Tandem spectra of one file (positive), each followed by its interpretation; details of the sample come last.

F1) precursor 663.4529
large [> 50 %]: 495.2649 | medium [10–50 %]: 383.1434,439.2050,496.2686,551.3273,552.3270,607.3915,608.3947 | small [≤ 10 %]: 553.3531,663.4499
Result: [M+H]+ of Tris(2,4-di-tert-butylphenyl)phosphate (C42H63O4P); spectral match. CC(C)(C)c1ccc(OP(=O)(Oc2ccc(C(C)(C)C)cc2C(C)(C)C)Oc2ccc(C(C)(C)C)cc2C(C)(C)C)c(C(C)(C)C)c1. (Organic acids and derivatives > Organic phosphoric acids and derivatives). RT = 613 s.
Annotated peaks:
383.1434 C22H24O4P+
439.2050 C26H32O4P+
495.2649 C30H40O4P+ (C12H24 lost)
551.3273 C34H48O4P+ (C8H16 lost)
607.3915 C38H56O4P+ (C4H8 lost)

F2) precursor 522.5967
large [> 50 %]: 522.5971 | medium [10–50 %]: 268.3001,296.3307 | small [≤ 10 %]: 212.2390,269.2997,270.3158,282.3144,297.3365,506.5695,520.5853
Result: Ion formula C36H76N+; adduct and structure open. (p = 0.92). RT = 534 s.
Annotated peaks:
212.2390 C14H30N+
268.3001 C18H38N+
270.3158 C18H40N+
296.3307 C20H42N+
506.5695 C35H72N+ (CH4 lost)
522.5971 C36H76N+ (precursor)

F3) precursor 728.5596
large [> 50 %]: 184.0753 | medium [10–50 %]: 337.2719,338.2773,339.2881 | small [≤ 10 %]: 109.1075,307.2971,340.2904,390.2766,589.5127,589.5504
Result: Ion formula C41H79NO7P+; adduct and structure open. Class: Glycerophospholipids. (p = 1.00). RT = 546 s.
Annotated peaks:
390.2766 C20H41NO4P+

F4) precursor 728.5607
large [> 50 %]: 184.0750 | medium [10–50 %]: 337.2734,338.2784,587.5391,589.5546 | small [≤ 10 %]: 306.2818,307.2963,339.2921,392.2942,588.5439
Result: Ion formula C41H79NO7P+; adduct and structure open. Class: Glycerophospholipids. (p = 0.94). RT = 731 s.
Annotated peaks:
184.0750 C5H15NO4P+
306.2818 C20H36NO+
337.2734 C21H37O3+
339.2921 C21H39O3+
587.5391 C39H71O3+ (C2H8NO4P lost)

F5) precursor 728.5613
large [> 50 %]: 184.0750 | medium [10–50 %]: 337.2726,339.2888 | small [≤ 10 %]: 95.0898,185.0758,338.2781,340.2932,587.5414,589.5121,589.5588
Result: Ion formula C41H79NO7P+; adduct and structure open. Class: Glycerophospholipids. (p = 0.94). RT = 534 s.
Annotated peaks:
184.0750 C5H15NO4P+
339.2888 C21H39O3+

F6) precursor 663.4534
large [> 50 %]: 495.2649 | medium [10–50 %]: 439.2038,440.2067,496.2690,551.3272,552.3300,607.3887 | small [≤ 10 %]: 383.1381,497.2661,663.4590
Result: [M+H]+, C42H63O4P, CC(C)(C)c1ccc(OP(=O)(Oc2ccc(C(C)(C)C)cc2C(C)(C)C)Oc2ccc(C(C)(C)C)cc2C(C)(C)C)c(C(C)(C)C)c1, Tris(2,4-di-tert-butylphenyl)phosphate [level 2]. RT = 615 s.
Annotated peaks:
439.2038 C26H32O4P+
495.2649 C30H40O4P+ (C12H24 lost)
551.3272 C34H48O4P+ (C8H16 lost)
663.4590 C42H64O4P+ (precursor)

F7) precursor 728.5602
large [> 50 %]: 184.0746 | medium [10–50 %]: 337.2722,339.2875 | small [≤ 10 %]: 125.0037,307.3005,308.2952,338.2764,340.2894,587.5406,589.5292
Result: Ion formula C41H79NO7P+; adduct and structure open. (p = 0.94). RT = 543 s.
Annotated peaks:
184.0746 C5H15NO4P+
308.2952 C20H38NO+
587.5406 C39H71O3+ (C2H8NO4P lost)

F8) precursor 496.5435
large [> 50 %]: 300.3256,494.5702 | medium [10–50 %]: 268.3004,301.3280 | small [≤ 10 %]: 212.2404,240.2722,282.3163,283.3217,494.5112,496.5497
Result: Ion formula C33H70NO+; adduct and structure open. (p = 1.00). RT = 710 s.
Annotated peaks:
268.3004 C18H38N+
282.3163 C19H40N+
300.3256 C19H42NO+ (C14H28 lost)
496.5497 C33H70NO+ (precursor)

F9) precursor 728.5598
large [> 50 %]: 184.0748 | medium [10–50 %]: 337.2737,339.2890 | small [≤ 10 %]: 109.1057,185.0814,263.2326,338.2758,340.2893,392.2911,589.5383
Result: Ion formula C41H79NO7P+; adduct and structure open. Class: Glycerophospholipids. (p = 1.00). RT = 538 s.
Annotated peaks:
184.0748 C5H15NO4P+
337.2737 C21H37O3+
339.2890 C21H39O3+

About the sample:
Instrument: impact
Study design: Extracts of Trachymyrmex septentrionalis fungus garden and ants (adults, and treated groups) colonized or treated with three Trichoderma strains, compared with PBS control. The design aims to profile metabolites produced by Trichoderma in fungus gardens.
This injection: run type: blank
Data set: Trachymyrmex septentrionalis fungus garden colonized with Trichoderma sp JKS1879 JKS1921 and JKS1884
